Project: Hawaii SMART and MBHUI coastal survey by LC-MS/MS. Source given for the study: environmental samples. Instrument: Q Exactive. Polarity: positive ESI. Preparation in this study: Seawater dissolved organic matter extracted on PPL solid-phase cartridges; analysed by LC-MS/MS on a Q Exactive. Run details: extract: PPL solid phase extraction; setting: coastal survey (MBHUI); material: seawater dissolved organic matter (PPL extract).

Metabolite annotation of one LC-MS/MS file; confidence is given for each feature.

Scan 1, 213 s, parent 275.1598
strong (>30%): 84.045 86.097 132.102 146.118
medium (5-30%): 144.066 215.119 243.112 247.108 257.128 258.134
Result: Ion C12H23N2O5+, likely [M+H]+ of C12H22N2O5; structure open.
Candidates for C12H22N2O5 [M+H]+, with the chance of each: 0.11 COC(=O)C(N)CCC(=O)NC(CC(C)C)C(=O)O (in silico); 0.03 CCC(C)C(NC(=O)CCC(N)C(=O)OC)C(=O)O (in silico); 0.86 not listed
Peaks: 258.134 C12H20NO5+ (loss of NH3); 257.128 C12H19NO5+•; 146.118 C7H16NO2+; 144.066 C6H10NO3+; 132.102 C6H14NO2+; 86.097 C5H12N+; 84.045 C4H6NO+

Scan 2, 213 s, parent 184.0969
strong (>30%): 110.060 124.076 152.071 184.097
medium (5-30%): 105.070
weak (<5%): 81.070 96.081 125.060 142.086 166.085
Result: Ion C9H14NO3+, likely [M+H]+ of C9H13NO3; structure open.
Peaks: 184.097 precursor; 152.071 C8H10NO2+ (loss of CH4O); 142.086 C7H12NO2+ (loss of C2H2O); 124.076 C7H10NO+ (loss of C2H4O2); 110.060 C6H8NO+ (loss of C3H6O2); 105.070 C8H9+ (loss of CH5NO3); 96.081 C6H10N+ (loss of C3H4O3); 81.070 C6H9+

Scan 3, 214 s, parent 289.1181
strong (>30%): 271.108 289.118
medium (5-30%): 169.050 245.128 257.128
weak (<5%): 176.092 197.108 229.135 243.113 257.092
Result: Composition C15H17N2O4+; not identified further.
Peaks: 289.118 precursor; 271.108 C15H15N2O3+ (loss of H2O); 245.128 C14H17N2O2+ (loss of CO2); 197.108 C13H13N2+ (loss of C2H4O4); 169.050 C8H9O4+

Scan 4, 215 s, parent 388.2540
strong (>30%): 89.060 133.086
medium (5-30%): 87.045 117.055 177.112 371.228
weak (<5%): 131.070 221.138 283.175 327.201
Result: C16H34O9, seen as [M+NH4]+; assigned to Octaethylene glycol, OCCOCCOCCOCCOCCOCCOCCOCCO.
Candidates for C16H34O9 [M+NH4]+, with the chance of each: 0.90 Octaethylene glycol, OCCOCCOCCOCCOCCOCCOCCOCCO; 0.10 not listed
Peaks: 177.112 C8H17O4+; 133.086 C6H13O3+; 117.055 C5H9O3+; 89.060 C4H9O2+; 87.045 C4H7O2+

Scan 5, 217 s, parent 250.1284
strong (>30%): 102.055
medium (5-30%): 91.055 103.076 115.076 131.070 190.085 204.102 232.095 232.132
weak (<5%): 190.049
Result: Ion C10H20NO6+, likely [M+H]+ of C10H19NO6; structure open.
Peaks: 131.070 C6H11O3+; 115.076 C6H11O2+; 103.076 C5H11O2+; 102.055 C4H8NO2+; 91.055 C7H7+

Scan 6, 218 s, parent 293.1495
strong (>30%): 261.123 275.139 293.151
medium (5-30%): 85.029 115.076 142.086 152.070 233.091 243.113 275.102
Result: Composition C15H21N2O4+; not identified further.
Peaks: 293.151 precursor; 261.123 C14H17N2O3+ (loss of CH4O); 243.113 C14H15N2O2+ (loss of CH6O2); 152.070 C8H10NO2+; 142.086 C7H12NO2+; 115.076 C6H11O2+; 85.029 C4H5O2+

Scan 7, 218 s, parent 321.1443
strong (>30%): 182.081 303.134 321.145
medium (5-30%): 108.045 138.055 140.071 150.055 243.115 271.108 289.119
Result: Composition C16H21N2O5+; not identified further.
Peaks: 321.145 precursor; 303.134 C16H19N2O4+ (loss of H2O); 289.119 C15H17N2O4+ (loss of CH4O); 271.108 C15H15N2O3+ (loss of CH6O2); 182.081 C9H12NO3+; 150.055 C8H8NO2+; 140.071 C7H10NO2+; 138.055 C7H8NO2+; 108.045 C6H6NO+

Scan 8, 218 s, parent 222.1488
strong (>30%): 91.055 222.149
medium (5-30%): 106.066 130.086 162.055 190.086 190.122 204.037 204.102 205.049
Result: Composition C13H20NO2+; not identified further.
Peaks: 222.149 precursor; 190.122 C12H16NO+ (loss of CH4O); 130.086 C6H12NO2+ (loss of C7H8); 106.066 C7H8N+; 91.055 C7H7+

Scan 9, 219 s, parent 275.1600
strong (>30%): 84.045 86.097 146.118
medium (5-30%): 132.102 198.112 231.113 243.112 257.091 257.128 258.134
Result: Ion C12H23N2O5+, likely [M+H]+ of C12H22N2O5; structure open. Class: Carboxylic acids and derivatives.
Candidates for C12H22N2O5 [M+H]+, with the chance of each: 0.23 COC(=O)C(CC(C)C)NC(=O)CCC(N)C(=O)O (in silico); 0.77 not listed
Peaks: 258.134 C12H20NO5+ (loss of NH3); 198.112 C10H16NO3+ (loss of C2H7NO2); 146.118 C7H16NO2+; 132.102 C6H14NO2+; 86.097 C5H12N+; 84.045 C4H6NO+

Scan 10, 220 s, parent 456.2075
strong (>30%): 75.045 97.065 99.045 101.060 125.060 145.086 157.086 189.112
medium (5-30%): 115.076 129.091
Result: Ion formula probably C18H34NO12+.
Peaks: 189.112 C9H17O4+; 157.086 C8H13O3+; 145.086 C7H13O3+; 129.091 C7H13O2+; 125.060 C7H9O2+; 115.076 C6H11O2+; 101.060 C5H9O2+; 99.045 C5H7O2+; 97.065 C6H9O+; 75.045 C3H7O2+

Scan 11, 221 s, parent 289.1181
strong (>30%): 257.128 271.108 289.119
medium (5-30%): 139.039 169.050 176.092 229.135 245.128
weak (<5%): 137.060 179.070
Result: Composition C15H17N2O4+; not identified further.
Peaks: 289.119 precursor; 271.108 C15H15N2O3+ (loss of H2O); 245.128 C14H17N2O2+ (loss of CO2); 179.070 C10H11O3+; 169.050 C8H9O4+; 139.039 C7H7O3+; 137.060 C8H9O2+

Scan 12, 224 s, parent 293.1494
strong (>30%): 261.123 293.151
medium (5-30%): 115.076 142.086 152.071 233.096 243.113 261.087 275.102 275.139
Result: Composition C15H21N2O4+; not identified further.
Peaks: 293.151 precursor; 261.123 C14H17N2O3+ (loss of CH4O); 243.113 C14H15N2O2+ (loss of CH6O2); 152.071 C8H10NO2+; 142.086 C7H12NO2+; 115.076 C6H11O2+

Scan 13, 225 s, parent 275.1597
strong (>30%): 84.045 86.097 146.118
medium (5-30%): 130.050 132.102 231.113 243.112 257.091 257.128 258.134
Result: Ion C12H23N2O5+, likely [M+H]+ of C12H22N2O5; structure open.
Candidates for C12H22N2O5 [M+H]+, with the chance of each: 0.23 COC(=O)C(CC(C)C)NC(=O)CCC(N)C(=O)O (in silico); 0.77 not listed
Peaks: 258.134 C12H20NO5+ (loss of NH3); 146.118 C7H16NO2+; 132.102 C6H14NO2+; 130.050 C5H8NO3+; 86.097 C5H12N+; 84.045 C4H6NO+

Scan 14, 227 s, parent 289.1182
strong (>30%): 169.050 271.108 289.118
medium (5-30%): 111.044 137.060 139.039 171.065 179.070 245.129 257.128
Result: Composition C15H17N2O4+; not identified further.
Peaks: 289.118 precursor; 271.108 C15H15N2O3+ (loss of H2O); 245.129 C14H17N2O2+ (loss of CO2); 179.070 C10H11O3+; 171.065 C8H11O4+; 169.050 C8H9O4+; 139.039 C7H7O3+; 137.060 C8H9O2+; 111.044 C6H7O2+

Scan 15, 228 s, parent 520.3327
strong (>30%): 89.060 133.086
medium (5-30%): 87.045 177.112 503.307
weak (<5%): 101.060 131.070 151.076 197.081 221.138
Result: [M+NH4]+ of undecaethylene glycol (C22H46O12); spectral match. OCCOCCOCCOCCOCCOCCOCCOCCOCCOCCOCCO.
Peaks: 503.307 C22H47O12+ (loss of NH3); 221.138 C10H21O5+; 177.112 C8H17O4+; 133.086 C6H13O3+; 131.070 C6H11O3+; 89.060 C4H9O2+; 87.045 C4H7O2+

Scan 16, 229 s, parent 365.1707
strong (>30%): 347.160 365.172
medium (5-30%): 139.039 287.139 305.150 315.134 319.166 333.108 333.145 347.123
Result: Composition C18H25N2O6+; not identified further.
Peaks: 365.172 precursor; 347.160 C18H23N2O5+ (loss of H2O); 333.145 C17H21N2O5+ (loss of CH4O); 319.166 C17H23N2O4+ (loss of CH2O2); 315.134 C17H19N2O4+ (loss of CH6O2); 305.150 C16H21N2O4+ (loss of C2H4O2); 287.139 C16H19N2O3+ (loss of C2H6O3); 139.039 C7H7O3+

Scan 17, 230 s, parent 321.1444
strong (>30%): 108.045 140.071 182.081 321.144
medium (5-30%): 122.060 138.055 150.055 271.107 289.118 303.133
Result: Composition C16H21N2O5+; not identified further.
Peaks: 321.144 precursor; 182.081 C9H12NO3+; 150.055 C8H8NO2+; 140.071 C7H10NO2+; 138.055 C7H8NO2+; 122.060 C7H8NO+; 108.045 C6H6NO+

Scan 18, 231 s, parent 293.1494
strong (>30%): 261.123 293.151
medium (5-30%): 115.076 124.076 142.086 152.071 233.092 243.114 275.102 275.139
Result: Composition C15H21N2O4+; not identified further.
Peaks: 293.151 precursor; 261.123 C14H17N2O3+ (loss of CH4O); 243.114 C14H15N2O2+ (loss of CH6O2); 152.071 C8H10NO2+; 142.086 C7H12NO2+; 124.076 C7H10NO+; 115.076 C6H11O2+

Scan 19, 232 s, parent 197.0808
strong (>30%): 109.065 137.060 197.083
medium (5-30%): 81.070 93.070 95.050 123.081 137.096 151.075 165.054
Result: Composition C10H13O4+; not identified further.
Peaks: 197.083 precursor; 165.054 C9H9O3+ (loss of CH4O); 151.075 C9H11O2+ (loss of CH2O2); 137.060 C8H9O2+ (loss of C2H4O2); 123.081 C8H11O+ (loss of C2H2O3); 109.065 C7H9O+ (loss of C3H4O3); 95.050 C6H7O+; 93.070 C7H9+; 81.070 C6H9+

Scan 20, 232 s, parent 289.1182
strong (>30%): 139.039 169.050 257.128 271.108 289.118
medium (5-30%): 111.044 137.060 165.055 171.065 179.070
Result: Composition C15H17N2O4+; not identified further.
Peaks: 289.118 precursor; 271.108 C15H15N2O3+ (loss of H2O); 179.070 C10H11O3+; 171.065 C8H11O4+; 169.050 C8H9O4+; 165.055 C9H9O3+; 139.039 C7H7O3+; 137.060 C8H9O2+; 111.044 C6H7O2+

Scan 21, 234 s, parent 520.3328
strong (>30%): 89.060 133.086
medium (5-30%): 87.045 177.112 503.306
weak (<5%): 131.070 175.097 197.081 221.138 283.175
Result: C22H46O12, seen as [M+NH4]+. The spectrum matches undecaethylene glycol, OCCOCCOCCOCCOCCOCCOCCOCCOCCOCCOCCO (MSI level 2).
Peaks: 221.138 C10H21O5+; 177.112 C8H17O4+; 175.097 C8H15O4+; 133.086 C6H13O3+; 131.070 C6H11O3+; 89.060 C4H9O2+; 87.045 C4H7O2+

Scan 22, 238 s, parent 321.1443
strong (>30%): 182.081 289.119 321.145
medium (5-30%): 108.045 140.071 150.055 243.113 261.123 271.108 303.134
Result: Composition C16H21N2O5+; not identified further.
Peaks: 321.145 precursor; 289.119 C15H17N2O4+ (loss of CH4O); 271.108 C15H15N2O3+ (loss of CH6O2); 261.123 C14H17N2O3+ (loss of C2H4O2); 243.113 C14H15N2O2+ (loss of C2H6O3); 182.081 C9H12NO3+; 150.055 C8H8NO2+; 140.071 C7H10NO2+; 108.045 C6H6NO+

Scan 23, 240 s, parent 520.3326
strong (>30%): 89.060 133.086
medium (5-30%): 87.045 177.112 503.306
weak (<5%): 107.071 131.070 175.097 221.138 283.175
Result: undecaethylene glycol, C22H46O12, [M+NH4]+, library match (level 2). SMILES OCCOCCOCCOCCOCCOCCOCCOCCOCCOCCOCCO.
Peaks: 177.112 C8H17O4+; 175.097 C8H15O4+; 133.086 C6H13O3+; 131.070 C6H11O3+; 89.060 C4H9O2+; 87.045 C4H7O2+

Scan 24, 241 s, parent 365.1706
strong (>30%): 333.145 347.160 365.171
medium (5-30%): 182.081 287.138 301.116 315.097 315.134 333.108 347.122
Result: Composition C18H25N2O6+; not identified further.
Peaks: 365.171 precursor; 347.160 C18H23N2O5+ (loss of H2O); 333.145 C17H21N2O5+ (loss of CH4O); 315.134 C17H19N2O4+ (loss of CH6O2); 182.081 C9H12NO3+

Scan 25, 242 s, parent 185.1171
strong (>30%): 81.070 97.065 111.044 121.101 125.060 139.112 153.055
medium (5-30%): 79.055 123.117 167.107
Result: Ion C10H17O3+, likely [M+H]+ of C10H16O3; structure open.
Peaks: 167.107 C10H15O2+ (loss of H2O); 139.112 C9H15O+ (loss of CH2O2); 125.060 C7H9O2+ (loss of C3H8O); 123.117 C9H15+ (loss of CH2O3); 121.101 C9H13+ (loss of CH2O2 + H2O); 111.044 C6H7O2+ (loss of C4H10O); 97.065 C6H9O+ (loss of C4H8O2); 81.070 C6H9+; 79.055 C6H7+

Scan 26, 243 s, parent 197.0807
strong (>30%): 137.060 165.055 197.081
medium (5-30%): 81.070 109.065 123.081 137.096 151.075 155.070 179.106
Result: Composition C10H13O4+; not identified further.
Peaks: 197.081 precursor; 165.055 C9H9O3+ (loss of CH4O); 155.070 C8H11O3+ (loss of C2H2O); 151.075 C9H11O2+ (loss of CH2O2); 137.060 C8H9O2+ (loss of C2H4O2); 123.081 C8H11O+ (loss of C2H2O3); 109.065 C7H9O+ (loss of C3H4O3); 81.070 C6H9+

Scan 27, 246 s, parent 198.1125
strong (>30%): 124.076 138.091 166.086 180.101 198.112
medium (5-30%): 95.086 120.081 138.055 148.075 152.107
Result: Composition C10H16NO3+; not identified further.
Peaks: 198.112 precursor; 166.086 C9H12NO2+ (loss of CH4O); 152.107 C9H14NO+ (loss of CH2O2); 148.075 C9H10NO+ (loss of CH6O2); 138.091 C8H12NO+ (loss of C2H4O2); 138.055 C7H8NO2+ (loss of C3H8O); 124.076 C7H10NO+ (loss of C3H6O2); 120.081 C8H10N+ (loss of C2H6O3); 95.086 C7H11+

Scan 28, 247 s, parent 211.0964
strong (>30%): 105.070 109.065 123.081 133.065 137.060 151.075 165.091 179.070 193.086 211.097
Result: Composition C11H15O4+; not identified further.
Peaks: 211.097 precursor; 193.086 C11H13O3+ (loss of H2O); 165.091 C10H13O2+ (loss of CH2O2); 151.075 C9H11O2+ (loss of C2H4O2); 137.060 C8H9O2+ (loss of C3H6O2); 133.065 C9H9O+ (loss of C2H6O3); 123.081 C8H11O+ (loss of C3H4O3); 109.065 C7H9O+; 105.070 C8H9+

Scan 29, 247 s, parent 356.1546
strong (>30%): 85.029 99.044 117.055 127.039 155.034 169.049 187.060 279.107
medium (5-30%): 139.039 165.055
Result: Ion C13H26NO10+, likely [M+NH4]+ of C13H22O10; structure open.
Peaks: 279.107 C11H19O8+ (loss of C2H7NO2); 187.060 C8H11O5+; 169.049 C8H9O4+; 165.055 C9H9O3+; 155.034 C7H7O4+; 139.039 C7H7O3+; 127.039 C6H7O3+; 117.055 C5H9O3+; 99.044 C5H7O2+; 85.029 C4H5O2+

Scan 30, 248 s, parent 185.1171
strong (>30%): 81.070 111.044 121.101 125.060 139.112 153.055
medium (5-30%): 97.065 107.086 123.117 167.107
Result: Ion C10H17O3+, likely [M+H]+ of C10H16O3; structure open.
Peaks: 167.107 C10H15O2+ (loss of H2O); 139.112 C9H15O+ (loss of CH2O2); 125.060 C7H9O2+ (loss of C3H8O); 123.117 C9H15+ (loss of CH2O3); 121.101 C9H13+ (loss of CH2O2 + H2O); 111.044 C6H7O2+ (loss of C4H10O); 107.086 C8H11+ (loss of C2H6O3); 97.065 C6H9O+ (loss of C4H8O2); 81.070 C6H9+
